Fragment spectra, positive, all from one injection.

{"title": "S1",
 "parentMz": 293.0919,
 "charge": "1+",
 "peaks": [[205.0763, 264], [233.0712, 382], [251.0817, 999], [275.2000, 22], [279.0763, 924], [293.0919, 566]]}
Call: Likely formula C17H12N2O3 ([M+H]+, ion C17H13N2O3+). Retention time: 4.7 min.
Peaks:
205.0763 = C14H9N2+ (loss of C3H4O3)
233.0712 = C15H9N2O+ (loss of C2H4O2)
251.0817 = C15H11N2O2+ (loss of C2H2O)
279.0763 = C16H11N2O3+ (loss of CH2)
293.0919 = C17H13N2O3+ (precursor)
Candidates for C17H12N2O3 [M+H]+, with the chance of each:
methyl 1-(furan-3-yl)-9H-pyrido[3,4-b]indole-3-carboxylate, COC(=O)c1cc2c([nH]c3ccccc32)c(-c2ccoc2)n1: 0.38
methyl 1-(furan-2-yl)-9H-pyrido[3,4-b]indole-3-carboxylate, COC(=O)c1cc2c([nH]c3ccccc32)c(-c2ccco2)n1: 0.21
not listed: 0.41

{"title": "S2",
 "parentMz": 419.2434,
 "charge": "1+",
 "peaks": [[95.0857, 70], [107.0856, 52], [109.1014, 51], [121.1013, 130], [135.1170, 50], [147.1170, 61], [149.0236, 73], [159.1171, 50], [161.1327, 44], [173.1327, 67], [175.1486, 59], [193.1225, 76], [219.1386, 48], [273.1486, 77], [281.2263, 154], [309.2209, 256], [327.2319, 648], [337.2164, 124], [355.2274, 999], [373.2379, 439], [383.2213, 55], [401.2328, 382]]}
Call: Ion formula C24H35O6+; adduct and structure open. Retention time: 4.7 min.
Peaks:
95.0857 = C7H11+
107.0856 = C8H11+
109.1014 = C8H13+
121.1013 = C9H13+
135.1170 = C10H15+
147.1170 = C11H15+
149.0236 = C8H5O3+
159.1171 = C12H15+
161.1327 = C12H17+
173.1327 = C13H17+
175.1486 = C13H19+
193.1225 = C12H17O2+
219.1386 = C14H19O2+
273.1486 = C17H21O3+
281.2263 = C21H29+
309.2209 = C22H29O+
327.2319 = C22H31O2+ (loss of C2H4O4)
337.2164 = C23H29O2+ (loss of CH6O4)
355.2274 = C23H31O3+ (loss of CH2O2 + H2O)
373.2379 = C23H33O4+ (loss of CH2O2)
383.2213 = C24H31O4+ (loss of 2 H2O)
401.2328 = C24H33O5+ (loss of H2O)

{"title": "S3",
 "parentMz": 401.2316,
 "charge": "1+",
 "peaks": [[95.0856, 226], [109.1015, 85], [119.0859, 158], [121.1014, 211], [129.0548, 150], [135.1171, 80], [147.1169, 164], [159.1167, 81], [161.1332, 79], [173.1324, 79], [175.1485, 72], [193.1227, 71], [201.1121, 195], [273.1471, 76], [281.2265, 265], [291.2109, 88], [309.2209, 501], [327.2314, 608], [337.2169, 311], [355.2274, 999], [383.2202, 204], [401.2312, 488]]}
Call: Ion formula C24H33O5+; adduct and structure open. Retention time: 4.7 min.
Peaks:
95.0856 = C7H11+
109.1015 = C8H13+
119.0859 = C9H11+
121.1014 = C9H13+
129.0548 = C6H9O3+
135.1171 = C10H15+
147.1169 = C11H15+
159.1167 = C12H15+
161.1332 = C12H17+
173.1324 = C13H17+
175.1485 = C13H19+
193.1227 = C12H17O2+
201.1121 = C10H17O4+
281.2265 = C21H29+
291.2109 = C22H27+
309.2209 = C22H29O+ (loss of C2H4O4)
327.2314 = C22H31O2+ (loss of C2H2O3)
337.2169 = C23H29O2+ (loss of CH2O2 + H2O)
355.2274 = C23H31O3+ (loss of CH2O2)
383.2202 = C24H31O4+ (loss of H2O)
401.2312 = C24H33O5+ (precursor)

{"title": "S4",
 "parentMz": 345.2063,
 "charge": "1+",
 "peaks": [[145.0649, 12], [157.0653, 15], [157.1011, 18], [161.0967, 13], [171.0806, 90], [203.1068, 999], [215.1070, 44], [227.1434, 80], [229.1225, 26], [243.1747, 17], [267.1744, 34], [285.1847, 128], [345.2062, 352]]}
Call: Ion formula C21H29O4+; adduct and structure open. Class: Prenol lipids. Retention time: 4.7 min.
Peaks:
171.0806 = C12H11O+
203.1068 = C13H15O2+
215.1070 = C14H15O2+
227.1434 = C16H19O+
285.1847 = C19H25O2+ (loss of C2H4O2)
345.2062 = C21H29O4+ (precursor)

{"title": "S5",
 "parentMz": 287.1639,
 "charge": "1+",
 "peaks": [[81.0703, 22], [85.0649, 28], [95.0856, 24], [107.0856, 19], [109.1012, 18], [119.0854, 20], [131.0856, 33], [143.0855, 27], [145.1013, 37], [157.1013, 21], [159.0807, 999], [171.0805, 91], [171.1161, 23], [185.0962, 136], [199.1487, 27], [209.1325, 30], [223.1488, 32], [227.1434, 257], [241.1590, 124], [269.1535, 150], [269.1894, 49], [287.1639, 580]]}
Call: Level 3: related to the [M+H]+ ion of 1,4a-dimethyl-9-oxo-7-propan-2-yl-3,4,10,10a-tetrahydro-2H-phenanthrene-1-carboxylic acid, CC(C)c1ccc2c(c1)C(=O)CC1C(C)(C(=O)O)CCCC21C, with -C2H4 (-28.0313 Da). Likely C18H22O3, observed as [M+H]+. The link is tentative. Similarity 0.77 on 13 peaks. Retention time: 4.8 min.
Peaks:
107.0856 = C8H11+
119.0854 = C9H11+
131.0856 = C10H11+
145.1013 = C11H13+
159.0807 = C11H11O+
171.0805 = C12H11O+
185.0962 = C13H13O+
199.1487 = C15H19+ (loss of C3H4O3)
209.1325 = C16H17+ (loss of C2H6O3)
223.1488 = C17H19+ (loss of CH2O2 + H2O)
227.1434 = C16H19O+ (loss of C2H4O2)
241.1590 = C17H21O+ (loss of CH2O2)
287.1639 = C18H23O3+ (precursor)

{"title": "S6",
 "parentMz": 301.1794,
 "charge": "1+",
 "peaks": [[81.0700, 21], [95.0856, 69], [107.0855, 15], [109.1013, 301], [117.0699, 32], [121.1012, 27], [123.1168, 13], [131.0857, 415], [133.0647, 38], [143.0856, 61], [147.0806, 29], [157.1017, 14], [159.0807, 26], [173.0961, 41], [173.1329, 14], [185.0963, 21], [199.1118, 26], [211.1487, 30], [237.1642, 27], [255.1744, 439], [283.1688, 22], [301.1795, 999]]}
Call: Likely formula C19H24O3 ([M+H]+, ion C19H25O3+). Retention time: 4.8 min.
Peaks:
81.0700 = C6H9+
95.0856 = C7H11+
109.1013 = C8H13+
117.0699 = C9H9+
121.1012 = C9H13+
131.0857 = C10H11+
133.0647 = C9H9O+
143.0856 = C11H11+
147.0806 = C10H11O+
159.0807 = C11H11O+
173.0961 = C12H13O+
185.0963 = C13H13O+
199.1118 = C14H15O+
211.1487 = C16H19+ (loss of C3H6O3)
237.1642 = C18H21+ (loss of CH2O2 + H2O)
255.1744 = C18H23O+ (loss of CH2O2)
283.1688 = C19H23O2+ (loss of H2O)
301.1795 = C19H25O3+ (precursor)
Candidates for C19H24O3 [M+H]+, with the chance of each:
Angustanoic acid G, CC(=O)c1ccc2c(c1)CCC1C(C)(C(=O)O)CCCC21C: 0.49
not listed: 0.51

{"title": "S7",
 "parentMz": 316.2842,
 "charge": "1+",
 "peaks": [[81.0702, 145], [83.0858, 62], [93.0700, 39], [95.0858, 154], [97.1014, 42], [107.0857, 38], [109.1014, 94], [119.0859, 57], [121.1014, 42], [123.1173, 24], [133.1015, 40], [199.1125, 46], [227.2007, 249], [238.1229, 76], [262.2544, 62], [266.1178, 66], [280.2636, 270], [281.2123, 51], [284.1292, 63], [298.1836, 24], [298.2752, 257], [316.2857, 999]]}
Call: Ion formula probably C18H38NO3+. Retention time: 4.8 min.
Peaks:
81.0702 = C6H9+
83.0858 = C6H11+
93.0700 = C7H9+
95.0858 = C7H11+
97.1014 = C7H13+
107.0857 = C8H11+
109.1014 = C8H13+
119.0859 = C9H11+
121.1014 = C9H13+
123.1173 = C9H15+
133.1015 = C10H13+
227.2007 = C14H27O2+ (loss of C4H11NO)
262.2544 = C18H32N+ (loss of 3 H2O)
280.2636 = C18H34NO+ (loss of 2 H2O)
298.2752 = C18H36NO2+ (loss of H2O)
316.2857 = C18H38NO3+ (precursor)

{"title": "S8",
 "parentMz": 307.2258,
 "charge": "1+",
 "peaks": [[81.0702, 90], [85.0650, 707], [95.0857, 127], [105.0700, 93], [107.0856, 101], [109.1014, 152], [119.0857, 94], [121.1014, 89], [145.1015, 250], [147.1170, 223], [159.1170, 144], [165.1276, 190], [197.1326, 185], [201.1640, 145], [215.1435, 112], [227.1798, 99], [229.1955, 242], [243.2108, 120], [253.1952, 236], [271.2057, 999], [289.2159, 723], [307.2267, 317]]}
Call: Likely formula C19H30O3 ([M+H]+, ion C19H31O3+). Retention time: 4.8 min.
Peaks:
81.0702 = C6H9+
85.0650 = C5H9O+
95.0857 = C7H11+
105.0700 = C8H9+
107.0856 = C8H11+
109.1014 = C8H13+
119.0857 = C9H11+
121.1014 = C9H13+
145.1015 = C11H13+
147.1170 = C11H15+
159.1170 = C12H15+
165.1276 = C11H17O+
201.1640 = C15H21+
227.1798 = C17H23+ (loss of C2H8O3)
229.1955 = C17H25+ (loss of C2H6O3)
243.2108 = C18H27+ (loss of CH2O2 + H2O)
253.1952 = C19H25+ (loss of 3 H2O)
271.2057 = C19H27O+ (loss of 2 H2O)
289.2159 = C19H29O2+ (loss of H2O)
307.2267 = C19H31O3+ (precursor)
Candidates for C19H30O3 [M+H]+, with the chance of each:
Oxandrolone, CC12COC(=O)CC1CCC1C2CCC2(C)C1CCC2(C)O: 0.15
CC12CCC(=O)OC1CCC1C2CCC2(C)C1CCC2(C)O: 0.10
dihydromonacolin L, CC1CCC2C(C=CC(C)C2CCC2CC(O)CC(=O)O2)C1: 0.05
CC1CC2OC(=O)CCC2C2CCC3(C)C(CCC3(C)O)C12: 0.05
not listed: 0.65

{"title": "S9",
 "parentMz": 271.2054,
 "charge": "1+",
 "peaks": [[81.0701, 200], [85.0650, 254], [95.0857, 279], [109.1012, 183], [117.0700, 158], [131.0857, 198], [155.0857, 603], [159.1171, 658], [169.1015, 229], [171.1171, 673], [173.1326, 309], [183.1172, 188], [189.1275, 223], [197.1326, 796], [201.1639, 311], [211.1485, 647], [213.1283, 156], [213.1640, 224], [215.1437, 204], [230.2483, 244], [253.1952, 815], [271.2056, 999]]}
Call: Ion formula C19H27O+; adduct and structure open. Possibly an in-source product of S8. Retention time: 4.8 min.
Peaks:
81.0701 = C6H9+
85.0650 = C5H9O+
95.0857 = C7H11+
109.1012 = C8H13+
117.0700 = C9H9+
131.0857 = C10H11+
155.0857 = C12H11+
159.1171 = C12H15+
169.1015 = C13H13+
171.1171 = C13H15+
173.1326 = C13H17+ (loss of C6H10O)
183.1172 = C14H15+ (loss of C5H12O)
189.1275 = C13H17O+ (loss of C6H10)
197.1326 = C15H17+ (loss of C4H10O)
201.1639 = C15H21+ (loss of C4H6O)
211.1485 = C16H19+ (loss of C3H8O)
213.1283 = C15H17O+ (loss of C4H10)
213.1640 = C16H21+ (loss of C3H6O)
215.1437 = C15H19O+ (loss of C4H8)
253.1952 = C19H25+ (loss of H2O)
271.2056 = C19H27O+ (precursor)

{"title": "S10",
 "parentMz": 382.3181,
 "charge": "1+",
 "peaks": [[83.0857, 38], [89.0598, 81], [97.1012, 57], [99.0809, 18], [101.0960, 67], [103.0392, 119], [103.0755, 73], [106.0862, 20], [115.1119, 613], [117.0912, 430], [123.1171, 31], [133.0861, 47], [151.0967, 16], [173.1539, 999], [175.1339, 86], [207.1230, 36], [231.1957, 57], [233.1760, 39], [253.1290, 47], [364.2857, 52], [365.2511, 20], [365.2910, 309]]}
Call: Likely formula C19H40O6 ([M+NH4]+, ion C19H44NO6+). Retention time: 4.8 min.
Peaks:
89.0598 = C4H9O2+
97.1012 = C7H13+
101.0960 = C6H13O+
103.0392 = C4H7O3+
103.0755 = C5H11O2+
115.1119 = C7H15O+
117.0912 = C6H13O2+
133.0861 = C6H13O3+
173.1539 = C10H21O2+
175.1339 = C9H19O3+
365.2910 = C19H41O6+ (loss of NH3)
Candidates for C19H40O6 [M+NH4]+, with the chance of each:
5,8,11,14-tetramethyl-4,7,10,13,16-pentaoxaicosan-2-ol, CCCCOCC(C)OCC(C)OCC(C)OCC(C)OCC(C)O: 0.47
CCCCOC(C)COC(C)COC(C)COC(C)COC(C)CO: 0.11
CC(C)COC(C)COC(C)COC(C)COC(C)COC(C)CO: 0.09
not listed: 0.33

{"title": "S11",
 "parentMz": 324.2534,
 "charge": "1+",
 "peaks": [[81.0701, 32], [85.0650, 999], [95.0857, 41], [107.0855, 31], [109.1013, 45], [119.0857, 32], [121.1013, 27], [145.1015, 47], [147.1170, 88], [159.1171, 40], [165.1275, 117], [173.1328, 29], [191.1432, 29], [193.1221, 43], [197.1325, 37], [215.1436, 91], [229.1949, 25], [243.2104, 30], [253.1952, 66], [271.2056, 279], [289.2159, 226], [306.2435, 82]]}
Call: Ion formula probably C19H34NO3+. This ion alone may not settle the call. Retention time: 4.8 min.
Peaks:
85.0650 = C5H9O+
95.0857 = C7H11+
109.1013 = C8H13+
145.1015 = C11H13+
147.1170 = C11H15+
165.1275 = C11H17O+
193.1221 = C12H17O2+
253.1952 = C19H25+ (loss of H9NO3)
271.2056 = C19H27O+ (loss of 2 H2O + NH3)
289.2159 = C19H29O2+ (loss of H2O + NH3)
306.2435 = C19H32NO2+ (loss of H2O)

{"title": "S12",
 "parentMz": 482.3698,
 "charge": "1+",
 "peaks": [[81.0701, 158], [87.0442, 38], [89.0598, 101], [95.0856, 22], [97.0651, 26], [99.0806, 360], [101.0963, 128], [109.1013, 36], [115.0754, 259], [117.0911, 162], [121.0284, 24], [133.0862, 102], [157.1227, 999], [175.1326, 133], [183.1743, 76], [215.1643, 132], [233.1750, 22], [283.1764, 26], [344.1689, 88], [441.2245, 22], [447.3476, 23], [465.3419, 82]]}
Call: Likely formula C24H48O8 ([M+NH4]+, ion C24H52NO8+). Retention time: 4.8 min.
Peaks:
81.0701 = C6H9+
89.0598 = C4H9O2+
99.0806 = C6H11O+
101.0963 = C6H13O+
115.0754 = C6H11O2+
117.0911 = C6H13O2+
133.0862 = C6H13O3+
157.1227 = C9H17O2+
175.1326 = C9H19O3+
183.1743 = C12H23O+
215.1643 = C12H23O3+
465.3419 = C24H49O8+ (loss of NH3)

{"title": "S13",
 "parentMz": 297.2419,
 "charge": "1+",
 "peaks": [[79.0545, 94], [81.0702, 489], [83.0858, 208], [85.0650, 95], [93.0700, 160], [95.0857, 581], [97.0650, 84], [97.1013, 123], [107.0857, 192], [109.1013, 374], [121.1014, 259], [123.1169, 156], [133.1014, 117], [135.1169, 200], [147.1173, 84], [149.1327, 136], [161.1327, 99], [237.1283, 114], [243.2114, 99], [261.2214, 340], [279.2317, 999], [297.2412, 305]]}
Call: Ion formula C18H33O3+; adduct and structure open. Retention time: 4.8 min.
Peaks:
79.0545 = C6H7+
81.0702 = C6H9+
83.0858 = C6H11+
85.0650 = C5H9O+
93.0700 = C7H9+
95.0857 = C7H11+
97.0650 = C6H9O+
97.1013 = C7H13+
107.0857 = C8H11+
109.1013 = C8H13+
121.1014 = C9H13+
123.1169 = C9H15+
133.1014 = C10H13+
135.1169 = C10H15+
147.1173 = C11H15+
149.1327 = C11H17+
161.1327 = C12H17+
243.2114 = C18H27+ (loss of 3 H2O)
261.2214 = C18H29O+ (loss of 2 H2O)
279.2317 = C18H31O2+ (loss of H2O)
297.2412 = C18H33O3+ (precursor)

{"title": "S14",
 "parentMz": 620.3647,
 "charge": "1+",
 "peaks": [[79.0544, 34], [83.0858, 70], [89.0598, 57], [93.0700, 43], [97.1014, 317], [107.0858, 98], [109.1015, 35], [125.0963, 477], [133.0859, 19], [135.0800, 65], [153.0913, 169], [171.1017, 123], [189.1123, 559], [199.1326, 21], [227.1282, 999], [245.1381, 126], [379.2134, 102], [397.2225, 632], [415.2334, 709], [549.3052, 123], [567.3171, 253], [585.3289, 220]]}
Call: Ion formula probably C30H54NO12+. Retention time: 4.9 min.
Peaks:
83.0858 = C6H11+
89.0598 = C4H9O2+
93.0700 = C7H9+
97.1014 = C7H13+
107.0858 = C8H11+
125.0963 = C8H13O+
135.0800 = C9H11O+
153.0913 = C9H13O2+
171.1017 = C9H15O3+
189.1123 = C9H17O4+
227.1282 = C12H19O4+
245.1381 = C12H21O5+
397.2225 = C21H33O7+
415.2334 = C21H35O8+
549.3052 = C30H45O9+ (loss of H9NO3)
567.3171 = C30H47O10+ (loss of 2 H2O + NH3)
585.3289 = C30H49O11+ (loss of H2O + NH3)

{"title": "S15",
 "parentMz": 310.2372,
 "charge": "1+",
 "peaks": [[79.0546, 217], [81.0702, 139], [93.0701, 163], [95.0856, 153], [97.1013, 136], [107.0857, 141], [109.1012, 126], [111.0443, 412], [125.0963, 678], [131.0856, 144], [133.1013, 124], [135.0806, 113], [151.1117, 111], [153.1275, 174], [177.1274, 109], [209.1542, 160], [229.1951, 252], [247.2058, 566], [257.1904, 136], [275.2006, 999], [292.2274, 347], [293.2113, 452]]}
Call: Ion formula C18H32NO3+; adduct and structure open. Retention time: 4.9 min.
Peaks:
79.0546 = C6H7+
81.0702 = C6H9+
93.0701 = C7H9+
95.0856 = C7H11+
97.1013 = C7H13+
107.0857 = C8H11+
109.1012 = C8H13+
111.0443 = C6H7O2+
125.0963 = C8H13O+
131.0856 = C10H11+
133.1013 = C10H13+
135.0806 = C9H11O+
151.1117 = C10H15O+
153.1275 = C10H17O+
177.1274 = C12H17O+
209.1542 = C13H21O2+
229.1951 = C17H25+ (loss of CH7NO3)
247.2058 = C17H27O+ (loss of CH5NO2)
257.1904 = C18H25O+ (loss of 2 H2O + NH3)
275.2006 = C18H27O2+ (loss of H2O + NH3)
292.2274 = C18H30NO2+ (loss of H2O)
293.2113 = C18H29O3+ (loss of NH3)

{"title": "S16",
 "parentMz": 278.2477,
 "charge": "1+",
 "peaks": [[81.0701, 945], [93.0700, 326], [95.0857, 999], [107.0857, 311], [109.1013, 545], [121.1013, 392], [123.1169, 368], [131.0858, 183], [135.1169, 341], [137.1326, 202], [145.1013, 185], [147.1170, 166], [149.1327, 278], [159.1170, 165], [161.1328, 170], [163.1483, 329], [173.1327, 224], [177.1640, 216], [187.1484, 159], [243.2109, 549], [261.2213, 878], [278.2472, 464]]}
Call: Ion formula C18H32NO+; adduct and structure open. Retention time: 5.0 min.
Peaks:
81.0701 = C6H9+
93.0700 = C7H9+
95.0857 = C7H11+
107.0857 = C8H11+
109.1013 = C8H13+
121.1013 = C9H13+
123.1169 = C9H15+
131.0858 = C10H11+
135.1169 = C10H15+
137.1326 = C10H17+
145.1013 = C11H13+
147.1170 = C11H15+
149.1327 = C11H17+
161.1328 = C12H17+
163.1483 = C12H19+
177.1640 = C13H21+
243.2109 = C18H27+ (loss of H2O + NH3)
261.2213 = C18H29O+ (loss of NH3)
278.2472 = C18H32NO+ (precursor)

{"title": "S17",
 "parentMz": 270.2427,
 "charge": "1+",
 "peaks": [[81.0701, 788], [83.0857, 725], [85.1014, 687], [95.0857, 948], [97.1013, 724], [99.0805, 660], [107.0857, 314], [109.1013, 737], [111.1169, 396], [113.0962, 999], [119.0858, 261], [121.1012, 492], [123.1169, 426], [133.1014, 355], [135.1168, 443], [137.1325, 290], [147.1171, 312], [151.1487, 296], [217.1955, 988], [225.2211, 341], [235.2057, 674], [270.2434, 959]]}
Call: Ion formula C16H32NO2+; adduct and structure open. Retention time: 5.0 min.
Peaks:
81.0701 = C6H9+
83.0857 = C6H11+
85.1014 = C6H13+
95.0857 = C7H11+
97.1013 = C7H13+
99.0805 = C6H11O+
107.0857 = C8H11+
109.1013 = C8H13+
111.1169 = C8H15+
113.0962 = C7H13O+
119.0858 = C9H11+
121.1012 = C9H13+
123.1169 = C9H15+
133.1014 = C10H13+
135.1168 = C10H15+
137.1325 = C10H17+
147.1171 = C11H15+
151.1487 = C11H19+
217.1955 = C16H25+ (loss of 2 H2O + NH3)
225.2211 = C15H29O+ (loss of CH3NO)
235.2057 = C16H27O+ (loss of H2O + NH3)
270.2434 = C16H32NO2+ (precursor)

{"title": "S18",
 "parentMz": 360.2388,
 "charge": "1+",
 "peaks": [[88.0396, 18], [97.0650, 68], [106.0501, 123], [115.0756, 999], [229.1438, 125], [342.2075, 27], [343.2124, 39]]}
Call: Ion formula C18H34NO6+; adduct and structure open. Retention time: 5.0 min.
Peaks:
97.0650 = C6H9O+
115.0756 = C6H11O2+
229.1438 = C12H21O4+

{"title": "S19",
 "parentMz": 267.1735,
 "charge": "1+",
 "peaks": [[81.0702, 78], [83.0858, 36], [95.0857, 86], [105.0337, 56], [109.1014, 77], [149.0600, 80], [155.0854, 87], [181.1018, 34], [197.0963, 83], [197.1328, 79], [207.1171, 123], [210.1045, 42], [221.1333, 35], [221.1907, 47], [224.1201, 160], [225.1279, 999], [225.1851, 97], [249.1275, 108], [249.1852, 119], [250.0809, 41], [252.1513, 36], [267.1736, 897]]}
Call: Ion formula C19H23O+; adduct and structure open. Retention time: 5.0 min.
Peaks:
81.0702 = C6H9+
95.0857 = C7H11+
105.0337 = C7H5O+
109.1014 = C8H13+
155.0854 = C12H11+
197.0963 = C14H13O+ (loss of C5H10)
197.1328 = C15H17+ (loss of C4H6O)
207.1171 = C16H15+ (loss of C3H8O)
224.1201 = C16H16O+•
225.1279 = C16H17O+ (loss of C3H6)
267.1736 = C19H23O+ (precursor)

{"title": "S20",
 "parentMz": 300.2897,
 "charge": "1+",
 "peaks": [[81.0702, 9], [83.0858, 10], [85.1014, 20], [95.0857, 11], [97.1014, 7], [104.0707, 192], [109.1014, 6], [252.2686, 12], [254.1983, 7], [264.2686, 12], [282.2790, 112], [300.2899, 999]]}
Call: Likely formula C18H37NO2 ([M+H]+, ion C18H38NO2+). Retention time: 5.0 min.
Peaks:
81.0702 = C6H9+
83.0858 = C6H11+
85.1014 = C6H13+
95.0857 = C7H11+
104.0707 = C4H10NO2+
252.2686 = C17H34N+ (loss of CH4O2)
264.2686 = C18H34N+ (loss of 2 H2O)
282.2790 = C18H36NO+ (loss of H2O)
300.2899 = C18H38NO2+ (precursor)

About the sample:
Source: Amycolatopsis
MS platform: Q-Exactive
Study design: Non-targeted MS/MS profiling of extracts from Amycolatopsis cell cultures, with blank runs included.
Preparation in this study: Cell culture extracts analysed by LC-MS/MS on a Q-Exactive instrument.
Method: Q-Exactive LC-MS/MS
Material: cell culture extract
Project: Amycolatopsis Extracts
Keywords: Amycolatopsis, LC-MS/MS, extracts
MassIVE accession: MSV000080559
